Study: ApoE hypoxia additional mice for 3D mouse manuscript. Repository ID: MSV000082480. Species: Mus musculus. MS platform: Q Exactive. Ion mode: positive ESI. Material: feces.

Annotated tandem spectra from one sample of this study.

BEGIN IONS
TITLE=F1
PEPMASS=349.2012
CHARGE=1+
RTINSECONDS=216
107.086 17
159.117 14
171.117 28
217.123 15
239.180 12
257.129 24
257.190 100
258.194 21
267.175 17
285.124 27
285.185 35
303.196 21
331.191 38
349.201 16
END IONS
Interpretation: Likely formula C20H28O5 ([M+H]+, ion C20H29O5+). Estimated probability 0.89.
Fragment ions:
  349.201 C20H29O5+ precursor
  331.191 C20H27O4+ (loss of H2O)
  303.196 C19H27O3+ (loss of CH2O2)
  285.185 C19H25O2+ (loss of CH2O2 + H2O)
  267.175 C19H23O+ (loss of CH6O4)
  257.190 C18H25O+ (loss of C2H4O4)
  239.180 C18H23+
  217.123 C14H17O2+
  171.117 C13H15+
  159.117 C12H15+
  107.086 C8H11+
Possible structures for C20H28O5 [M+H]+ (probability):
  Gibberellin A53, C=C1CC23CC1(O)CCC2C1(C)CCCC(C)(C(=O)O)C1C3C(=O)O 0.19
  C=C1CC23CC1CCC2C1(CO)CCCC(C)(C(=O)O)C1C3C(=O)O 0.09
  C=C1CC23CCC1(O)CC2C1(C)CCCC(C)(C(=O)O)C1C3C(=O)O 0.04
  Gibberellin A14, C=C1CC23CC1CCC2C1(C)CCC(O)C(C)(C(=O)O)C1C3C(=O)O 0.04
  C=C1CC23CC1CCC2C1(C)CCCC(C)(C(=O)O)C1(O)C3C(=O)O 0.04
  other 0.60

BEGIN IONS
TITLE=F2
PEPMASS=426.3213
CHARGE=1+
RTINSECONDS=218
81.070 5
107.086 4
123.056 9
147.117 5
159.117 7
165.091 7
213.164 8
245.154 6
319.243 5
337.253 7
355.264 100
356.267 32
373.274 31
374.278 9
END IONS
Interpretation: cholic acid, C24H40O5, [M+NH4]+, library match (level 2). SMILES C12(C)C(O)CC3C(C(O)CC4CC(O)CCC43C)C1CCC2C(C)CCC(=O)O.
Fragment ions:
  373.274 C24H37O3+ (loss of 2 H2O + NH3)
  355.264 C24H35O2+ (loss of H9NO3)
  337.253 C24H33O+ (loss of H11NO4)
  213.164 C16H21+
  159.117 C12H15+
  147.117 C11H15+
  107.086 C8H11+
  81.070 C6H9+

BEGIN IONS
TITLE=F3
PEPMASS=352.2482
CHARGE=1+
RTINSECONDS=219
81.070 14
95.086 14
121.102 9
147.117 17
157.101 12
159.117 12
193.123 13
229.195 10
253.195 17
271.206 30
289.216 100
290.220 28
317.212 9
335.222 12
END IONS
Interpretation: Likely formula C20H30O4 ([M+NH4]+, ion C20H34NO4+). Estimated probability 0.98.
Fragment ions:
  335.222 C20H31O4+ (loss of NH3)
  317.212 C20H29O3+ (loss of H2O + NH3)
  289.216 C19H29O2+ (loss of CH5NO2)
  271.206 C19H27O+ (loss of CH7NO3)
  253.195 C19H25+ (loss of CH9NO4)
  229.195 C17H25+
  193.123 C12H17O2+
  159.117 C12H15+
  157.101 C12H13+
  147.117 C11H15+
  121.102 C9H13+
  95.086 C7H11+
  81.070 C6H9+

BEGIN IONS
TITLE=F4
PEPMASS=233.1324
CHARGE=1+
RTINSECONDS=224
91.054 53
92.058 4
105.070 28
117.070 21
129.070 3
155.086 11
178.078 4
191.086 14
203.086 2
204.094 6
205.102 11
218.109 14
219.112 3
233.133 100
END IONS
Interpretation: Ion formula C18H17+; adduct and structure open. Estimated probability 1.00.
Fragment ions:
  233.133 C18H17+ precursor
  218.109 C17H14+•
  205.102 C16H13+ (loss of C2H4)
  204.094 C16H12+•
  203.086 C16H11+ (loss of C2H6)
  191.086 C15H11+ (loss of C3H6)
  155.086 C12H11+ (loss of C6H6)
  129.070 C10H9+
  117.070 C9H9+
  105.070 C8H9+
  91.054 C7H7+

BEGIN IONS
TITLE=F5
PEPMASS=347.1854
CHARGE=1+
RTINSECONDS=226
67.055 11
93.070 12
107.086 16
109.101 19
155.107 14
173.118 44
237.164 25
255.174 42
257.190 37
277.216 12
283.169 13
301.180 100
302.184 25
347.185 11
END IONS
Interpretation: Likely formula C20H26O5 ([M+H]+, ion C20H27O5+). Estimated probability 0.94.
Fragment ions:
  347.185 C20H27O5+ precursor
  301.180 C19H25O3+ (loss of CH2O2)
  283.169 C19H23O2+ (loss of CH2O2 + H2O)
  257.190 C18H25O+ (loss of C2H2O4)
  255.174 C18H23O+ (loss of C2H4O4)
  237.164 C18H21+
  173.118 C9H17O3+
  155.107 C9H15O2+
  109.101 C8H13+
  107.086 C8H11+
  93.070 C7H9+
  67.055 C5H7+

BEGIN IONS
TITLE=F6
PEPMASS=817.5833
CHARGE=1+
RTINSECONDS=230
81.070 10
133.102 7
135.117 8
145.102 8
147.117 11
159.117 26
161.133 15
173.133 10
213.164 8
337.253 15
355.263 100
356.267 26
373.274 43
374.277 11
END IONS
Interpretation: Ion formula C48H81O10+; adduct and structure open. Estimated probability 1.00.
Fragment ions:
  373.274 C24H37O3+
  355.263 C24H35O2+
  337.253 C24H33O+
  213.164 C16H21+
  173.133 C13H17+
  161.133 C12H17+
  159.117 C12H15+
  147.117 C11H15+
  145.102 C11H13+
  135.117 C10H15+
  133.102 C10H13+
  81.070 C6H9+
Possible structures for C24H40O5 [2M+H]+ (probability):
  Muricholic acid, CC(CCC(=O)O)C1CCC2C3C(O)C(O)C4CC(O)CCC4(C)C3CCC12C 0.30
  other 0.70

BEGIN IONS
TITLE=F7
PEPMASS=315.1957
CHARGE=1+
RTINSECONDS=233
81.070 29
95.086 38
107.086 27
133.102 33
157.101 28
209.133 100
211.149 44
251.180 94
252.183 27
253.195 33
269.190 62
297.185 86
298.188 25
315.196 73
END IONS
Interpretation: Ion formula C20H27O3+; adduct and structure open. Estimated probability 1.00.
Fragment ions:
  315.196 C20H27O3+ precursor
  297.185 C20H25O2+ (loss of H2O)
  269.190 C19H25O+ (loss of CH2O2)
  253.195 C19H25+ (loss of CH2O3)
  251.180 C19H23+ (loss of CH2O2 + H2O)
  211.149 C16H19+
  209.133 C16H17+
  157.101 C12H13+
  133.102 C10H13+
  107.086 C8H11+
  95.086 C7H11+
  81.070 C6H9+

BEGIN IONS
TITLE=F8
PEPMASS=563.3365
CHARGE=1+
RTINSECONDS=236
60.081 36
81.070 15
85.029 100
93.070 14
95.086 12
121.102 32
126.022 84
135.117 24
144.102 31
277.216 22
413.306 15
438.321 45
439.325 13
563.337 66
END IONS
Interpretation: Likely formula C27H50N2O8S ([M+H]+, ion C27H51N2O8S+). Estimated probability 0.95.
Fragment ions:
  563.337 C27H51N2O8S+ precursor
  438.321 C25H44NO5+
  277.216 C18H29O2+
  144.102 C7H14NO2+
  135.117 C10H15+
  126.022 C2H8NO3S+
  121.102 C9H13+
  95.086 C7H11+
  93.070 C7H9+
  85.029 C4H5O2+
  81.070 C6H9+
  60.081 C3H10N+
Possible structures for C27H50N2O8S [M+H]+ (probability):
  C[N+](C)(C)CC(CC(=O)[O-])OC(=O)CCCCCCCC=CCCCCCCCC(=O)NCCS(=O)(=O)O (in silico) 0.19
  other 0.81

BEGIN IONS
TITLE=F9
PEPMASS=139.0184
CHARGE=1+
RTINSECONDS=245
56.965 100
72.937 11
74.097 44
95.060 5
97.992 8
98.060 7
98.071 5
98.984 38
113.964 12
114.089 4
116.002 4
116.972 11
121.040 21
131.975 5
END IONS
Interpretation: Unassigned.

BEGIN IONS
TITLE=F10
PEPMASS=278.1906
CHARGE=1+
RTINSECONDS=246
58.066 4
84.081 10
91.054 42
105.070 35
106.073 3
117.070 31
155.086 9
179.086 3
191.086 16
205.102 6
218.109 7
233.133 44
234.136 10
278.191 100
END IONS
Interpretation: Neutral formula C20H23N ([M+H]+); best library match Amitriptyline, SMILES CN(C)CCC=C1c2ccccc2CCc2ccccc21.
Fragment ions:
  278.191 C20H24N+ precursor
  233.133 C18H17+ (loss of C2H7N)
  218.109 C17H14+•
  205.102 C16H13+ (piece *C=C1c2ccccc2CCc2ccccc21)
  191.086 C15H11+ (loss of C5H13N)
  179.086 C14H11+ (loss of C6H13N)
  155.086 C12H11+
  117.070 C9H9+
  105.070 C8H9+
  91.054 C7H7+ benzyl/tropylium
  84.081 C5H10N+
  58.066 C3H8N+ dimethyliminium

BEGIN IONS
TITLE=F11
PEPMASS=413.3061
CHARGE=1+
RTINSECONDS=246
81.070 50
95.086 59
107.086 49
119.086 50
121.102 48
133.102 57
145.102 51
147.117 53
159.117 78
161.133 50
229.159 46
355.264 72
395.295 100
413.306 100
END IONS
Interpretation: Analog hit: 9-acetyl-17-hydroxy-10,14-dimethyl-20-oxahexacyclo[11.9.0.0<2,10>.0<4,9>.0<14, 19>.0<19,21>]docosane | CC(=O)C12CCCCC1CC1C3CC4OC45CC(O)CCC5(C)C3CCC12C | [M+H-H2O]+ | delta +44.0262 | +C2H4O. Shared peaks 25, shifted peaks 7. Ion formula C27H41O3+. Treat the relationship as a lead only.
Fragment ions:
  413.306 C27H41O3+ precursor
  395.295 C27H39O2+ (loss of H2O)
  229.159 C16H21O+
  161.133 C12H17+
  159.117 C12H15+
  147.117 C11H15+
  145.102 C11H13+
  133.102 C10H13+
  121.102 C9H13+
  119.086 C9H11+
  107.086 C8H11+
  95.086 C7H11+
  81.070 C6H9+

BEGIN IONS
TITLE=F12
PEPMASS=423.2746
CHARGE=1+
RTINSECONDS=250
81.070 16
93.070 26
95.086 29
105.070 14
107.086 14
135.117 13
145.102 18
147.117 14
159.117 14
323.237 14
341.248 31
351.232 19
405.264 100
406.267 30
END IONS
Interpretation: Likely formula C24H38O6 ([M+H]+, ion C24H39O6+). Estimated probability 0.95.
Fragment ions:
  405.264 C24H37O5+ (loss of H2O)
  351.232 C24H31O2+ (loss of H8O4)
  341.248 C23H33O2+ (loss of CH6O4)
  323.237 C23H31O+
  159.117 C12H15+
  147.117 C11H15+
  145.102 C11H13+
  135.117 C10H15+
  107.086 C8H11+
  105.070 C8H9+
  95.086 C7H11+
  93.070 C7H9+
  81.070 C6H9+

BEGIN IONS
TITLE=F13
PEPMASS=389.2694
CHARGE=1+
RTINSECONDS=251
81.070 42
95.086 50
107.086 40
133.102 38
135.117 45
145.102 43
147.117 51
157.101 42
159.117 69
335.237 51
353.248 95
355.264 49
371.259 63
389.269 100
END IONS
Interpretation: Ion formula C24H37O4+; adduct and structure open. Estimated probability 1.00.
Fragment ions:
  389.269 C24H37O4+ precursor
  371.259 C24H35O3+ (loss of H2O)
  353.248 C24H33O2+ (loss of 2 H2O)
  335.237 C24H31O+ (loss of 3 H2O)
  159.117 C12H15+
  157.101 C12H13+
  147.117 C11H15+
  145.102 C11H13+
  135.117 C10H15+
  133.102 C10H13+
  107.086 C8H11+
  95.086 C7H11+
  81.070 C6H9+

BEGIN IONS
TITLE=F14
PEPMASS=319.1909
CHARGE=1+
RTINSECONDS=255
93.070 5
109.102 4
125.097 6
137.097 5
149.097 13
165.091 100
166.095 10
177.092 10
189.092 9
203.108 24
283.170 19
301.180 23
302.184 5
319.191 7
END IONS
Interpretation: Ion formula C19H27O4+; adduct and structure open. Estimated probability 1.00.
Fragment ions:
  319.191 C19H27O4+ precursor
  301.180 C19H25O3+ (loss of H2O)
  283.170 C19H23O2+ (loss of 2 H2O)
  203.108 C13H15O2+
  189.092 C12H13O2+
  177.092 C11H13O2+
  165.091 C10H13O2+
  149.097 C10H13O+
  137.097 C9H13O+
  125.097 C8H13O+
  109.102 C8H13+
  93.070 C7H9+

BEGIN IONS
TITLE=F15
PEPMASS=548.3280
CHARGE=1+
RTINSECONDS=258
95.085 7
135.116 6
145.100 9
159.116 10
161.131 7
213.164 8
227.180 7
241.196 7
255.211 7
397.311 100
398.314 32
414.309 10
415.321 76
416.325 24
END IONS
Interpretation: Not annotated.

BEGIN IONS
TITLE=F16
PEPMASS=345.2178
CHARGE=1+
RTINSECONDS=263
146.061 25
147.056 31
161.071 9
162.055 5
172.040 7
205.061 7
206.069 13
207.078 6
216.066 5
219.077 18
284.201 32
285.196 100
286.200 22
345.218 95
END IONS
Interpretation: Likely formula C20H28N2O3 ([M+H]+, ion C20H29N2O3+). Estimated probability 0.86.
Fragment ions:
  345.218 C20H29N2O3+ precursor
  285.196 C18H25N2O+ (loss of C2H4O2)
  284.201 C19H26NO+ (loss of CH3NO2)
  219.077 C11H11N2O3+
  216.066 C12H10NO3+
  207.078 C10H11N2O3+
  206.069 C10H10N2O3+•
  205.061 C10H9N2O3+
  172.040 C10H6NO2+
  162.055 C9H8NO2+
  161.071 C9H9N2O+
  147.056 C8H7N2O+
  146.061 C9H8NO+

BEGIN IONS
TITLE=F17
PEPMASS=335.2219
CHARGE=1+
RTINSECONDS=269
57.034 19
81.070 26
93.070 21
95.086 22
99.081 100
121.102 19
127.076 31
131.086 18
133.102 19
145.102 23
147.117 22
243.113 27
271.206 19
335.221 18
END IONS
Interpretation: Ion formula C20H31O4+; adduct and structure open. Estimated probability 1.00.
Fragment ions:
  335.221 C20H31O4+ precursor
  271.206 C19H27O+ (loss of CH2O2 + H2O)
  147.117 C11H15+
  145.102 C11H13+
  133.102 C10H13+
  131.086 C10H11+
  127.076 C7H11O2+
  121.102 C9H13+
  99.081 C6H11O+
  95.086 C7H11+
  93.070 C7H9+
  81.070 C6H9+
  57.034 C3H5O+

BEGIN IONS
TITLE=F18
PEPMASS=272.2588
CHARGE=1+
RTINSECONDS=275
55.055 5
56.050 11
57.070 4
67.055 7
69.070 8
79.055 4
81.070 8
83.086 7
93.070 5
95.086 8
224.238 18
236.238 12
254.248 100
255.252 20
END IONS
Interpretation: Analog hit: SPB 17:1;O2 | [M+H]+ | delta -14.0157 | -CH2. (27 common, 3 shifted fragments) Ion C16H34NO2+, neutral C16H33NO2. Suggests one CH2 fewer (demethylated form or lower homolog). The link is tentative.
Fragment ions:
  254.248 C16H32NO+ (loss of H2O)
  236.238 C16H30N+ (loss of 2 H2O)
  224.238 C15H30N+ (loss of CH4O2)
  95.086 C7H11+
  93.070 C7H9+
  83.086 C6H11+
  81.070 C6H9+
  79.055 C6H7+
  69.070 C5H9+
  67.055 C5H7+
  57.070 C4H9+
  56.050 C3H6N+
  55.055 C4H7+

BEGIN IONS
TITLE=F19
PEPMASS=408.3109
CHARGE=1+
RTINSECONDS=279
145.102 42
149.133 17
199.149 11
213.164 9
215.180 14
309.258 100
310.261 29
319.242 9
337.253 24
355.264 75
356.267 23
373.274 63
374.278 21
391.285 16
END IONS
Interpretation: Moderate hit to 12-Ketolithocholic acid, CC(CCC(=O)O)C1CCC2C3CCC4CC(O)CCC4(C)C3CC(=O)C12C; C24H38O4 as [M+NH4]+. The formula is firmer than the structure.
Fragment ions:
  391.285 C24H39O4+ (loss of NH3)
  373.274 C24H37O3+ (loss of H2O + NH3)
  355.264 C24H35O2+ (loss of 2 H2O + NH3)
  337.253 C24H33O+ (loss of H9NO3)
  309.258 C23H33+ (loss of CH9NO4)
  215.180 C16H23+
  213.164 C16H21+
  199.149 C15H19+
  149.133 C11H17+
  145.102 C11H13+

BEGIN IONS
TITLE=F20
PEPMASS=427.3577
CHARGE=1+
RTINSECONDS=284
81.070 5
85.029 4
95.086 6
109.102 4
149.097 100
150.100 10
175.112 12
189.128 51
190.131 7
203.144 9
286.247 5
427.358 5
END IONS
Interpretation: Ion formula C29H47O2+; adduct and structure open. Estimated probability 1.00.
Fragment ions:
  427.358 C29H47O2+ precursor
  203.144 C14H19O+
  189.128 C13H17O+
  175.112 C12H15O+
  149.097 C10H13O+
  95.086 C7H11+
  81.070 C6H9+

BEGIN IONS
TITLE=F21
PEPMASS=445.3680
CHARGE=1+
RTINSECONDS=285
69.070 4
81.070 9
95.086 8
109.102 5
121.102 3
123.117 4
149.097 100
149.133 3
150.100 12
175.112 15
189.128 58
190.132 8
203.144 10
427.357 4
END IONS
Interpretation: Ion formula C29H49O3+; adduct and structure open. Class: Prenol lipids. Estimated probability 1.00.
Fragment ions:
  203.144 C14H19O+
  189.128 C13H17O+
  175.112 C12H15O+
  149.097 C10H13O+
  123.117 C9H15+
  109.102 C8H13+
  95.086 C7H11+
  81.070 C6H9+

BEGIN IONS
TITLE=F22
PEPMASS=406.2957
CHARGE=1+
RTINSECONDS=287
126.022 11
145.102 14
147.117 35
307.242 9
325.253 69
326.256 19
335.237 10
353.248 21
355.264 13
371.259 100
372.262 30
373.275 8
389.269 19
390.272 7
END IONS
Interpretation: Likely formula C24H36O4 ([M+NH4]+, ion C24H40NO4+). Class: Steroids and steroid derivatives. Estimated probability 0.98.
Fragment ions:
  389.269 C24H37O4+ (loss of NH3)
  371.259 C24H35O3+ (loss of H2O + NH3)
  353.248 C24H33O2+ (loss of 2 H2O + NH3)
  335.237 C24H31O+ (loss of H9NO3)
  325.253 C23H33O+ (loss of CH7NO3)
  307.242 C23H31+ (loss of CH9NO4)
  147.117 C11H15+
  145.102 C11H13+
Possible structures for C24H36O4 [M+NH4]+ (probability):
  3,12-Diketocholanic acid, CC(CCC(=O)O)C1CCC2C3CCC4CC(=O)CCC4(C)C3CC(=O)C12C 0.45
  3,7-Diketocholanic acid, CC(CCC(=O)O)C1CCC2C3C(=O)CC4CC(=O)CCC4(C)C3CCC12C 0.07
  other 0.48

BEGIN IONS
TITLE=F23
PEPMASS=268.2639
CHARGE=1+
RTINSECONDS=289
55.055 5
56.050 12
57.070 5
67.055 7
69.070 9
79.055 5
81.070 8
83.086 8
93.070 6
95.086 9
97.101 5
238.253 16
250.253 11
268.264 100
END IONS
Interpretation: Ion formula C17H34NO+; adduct and structure open. Estimated probability 1.00.
Fragment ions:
  268.264 C17H34NO+ precursor
  250.253 C17H32N+ (loss of H2O)
  238.253 C16H32N+ (loss of CH2O)
  97.101 C7H13+
  95.086 C7H11+
  93.070 C7H9+
  83.086 C6H11+
  81.070 C6H9+
  79.055 C6H7+
  69.070 C5H9+
  67.055 C5H7+
  57.070 C4H9+
  56.050 C3H6N+
  55.055 C4H7+

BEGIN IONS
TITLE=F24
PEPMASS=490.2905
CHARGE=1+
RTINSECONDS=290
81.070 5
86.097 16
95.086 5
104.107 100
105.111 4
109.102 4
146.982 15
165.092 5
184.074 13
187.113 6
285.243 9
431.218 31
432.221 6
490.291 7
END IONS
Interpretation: [M+Na]+ of LPC 14:0, C22H46NO7P; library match, given at the level the spectrum supports.
Fragment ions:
  490.291 C22H46NNaO7P+ precursor
  431.218 C19H37NaO7P+ (loss of C3H9N)
  285.243 C17H33O3+
  146.982 C2H5NaO4P+
  109.102 C8H13+
  104.107 C5H14NO+
  95.086 C7H11+
  86.097 C5H12N+
  81.070 C6H9+

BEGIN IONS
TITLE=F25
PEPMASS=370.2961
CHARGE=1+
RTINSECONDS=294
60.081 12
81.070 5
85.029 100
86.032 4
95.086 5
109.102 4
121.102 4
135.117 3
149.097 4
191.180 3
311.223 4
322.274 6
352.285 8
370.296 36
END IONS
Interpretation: Lipid: CAR 14:1 (C21H39NO4, [M+H]+).
Fragment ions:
  370.296 C21H40NO4+ precursor
  352.285 C21H38NO3+ (loss of H2O)
  322.274 C20H36NO2+ (loss of CH4O2)
  311.223 C18H31O4+ (loss of C3H9N)
  149.097 C10H13O+
  121.102 C9H13+
  109.102 C8H13+
  95.086 C7H11+
  85.029 C4H5O2+
  81.070 C6H9+
  60.081 C3H10N+

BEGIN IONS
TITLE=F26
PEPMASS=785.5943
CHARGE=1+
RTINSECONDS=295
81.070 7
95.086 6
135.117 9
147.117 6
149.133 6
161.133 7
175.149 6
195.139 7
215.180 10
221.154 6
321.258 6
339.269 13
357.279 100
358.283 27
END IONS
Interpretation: Ion formula C48H81O8+; adduct and structure open. Class: Steroids and steroid derivatives. Estimated probability 1.00.
Fragment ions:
  357.279 C24H37O2+
  339.269 C24H35O+
  321.258 C24H33+
  221.154 C14H21O2+
  215.180 C16H23+
  195.139 C12H19O2+
  175.149 C13H19+
  161.133 C12H17+
  149.133 C11H17+
  147.117 C11H15+
  135.117 C10H15+
  95.086 C7H11+
  81.070 C6H9+
Possible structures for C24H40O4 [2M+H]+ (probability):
  Deoxycholic acid, CC(CCC(=O)O)C1CCC2C3CCC4CC(O)CCC4(C)C3CC(O)C12C 0.30
  ChenoDeoxyCholic acid, CC(CCC(=O)O)C1CCC2C3C(O)CC4CC(O)CCC4(C)C3CCC12C 0.13
  Hyodeoxycholic acid, CC(CCC(=O)O)C1CCC2C3CC(O)C4CC(O)CCC4(C)C3CCC12C 0.05
  CC(CCC(=O)O)C1CCC2C3CCC4CC(O)CCC4(C)C3C(O)CC12C 0.04
  1beta,3alpha-Dihydroxy-5beta-cholan-24-oic Acid, CC(CCC(=O)O)C1CCC2C3CCC4CC(O)CC(O)C4(C)C3CCC12C 0.03
  other 0.45

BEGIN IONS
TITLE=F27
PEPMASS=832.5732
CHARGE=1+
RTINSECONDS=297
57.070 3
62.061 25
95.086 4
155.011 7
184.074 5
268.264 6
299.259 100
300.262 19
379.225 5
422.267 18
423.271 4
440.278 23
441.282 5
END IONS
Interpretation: Unassigned.

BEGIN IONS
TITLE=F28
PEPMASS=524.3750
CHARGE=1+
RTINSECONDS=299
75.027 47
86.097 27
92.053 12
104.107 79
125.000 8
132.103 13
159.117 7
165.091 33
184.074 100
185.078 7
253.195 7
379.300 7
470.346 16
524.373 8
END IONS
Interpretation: lysophosphatidylcholine; LPC 18:0; C26H54NO7P; [M+H]+. The spectrum gives chain length, not branching or attachment site.
Fragment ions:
  524.373 C26H55NO7P+ precursor
  253.195 C19H25+
  184.074 C5H15NO4P+
  165.091 C10H13O2+
  159.117 C12H15+
  132.103 C6H14NO2+
  125.000 C2H6O4P+
  104.107 C5H14NO+
  86.097 C5H12N+

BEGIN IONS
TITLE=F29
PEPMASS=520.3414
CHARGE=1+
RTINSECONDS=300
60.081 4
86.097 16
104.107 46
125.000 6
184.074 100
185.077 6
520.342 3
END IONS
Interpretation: Fragments are those of a lysophosphatidylcholine. Mass fits LPC 18:2, C26H50NO7P, as [M+H]+.
Fragment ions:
  520.342 C26H51NO7P+ precursor
  184.074 C5H15NO4P+
  125.000 C2H6O4P+
  104.107 C5H14NO+
  86.097 C5H12N+
  60.081 C3H10N+

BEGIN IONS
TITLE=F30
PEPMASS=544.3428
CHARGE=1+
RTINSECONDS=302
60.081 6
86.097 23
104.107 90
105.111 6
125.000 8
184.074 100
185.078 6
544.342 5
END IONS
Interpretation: lysophosphatidylcholine; LPC 20:4; C28H50NO7P; [M+H]+.
Fragment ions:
  544.342 C28H51NO7P+ precursor
  184.074 C5H15NO4P+
  125.000 C2H6O4P+
  104.107 C5H14NO+
  86.097 C5H12N+
  60.081 C3H10N+
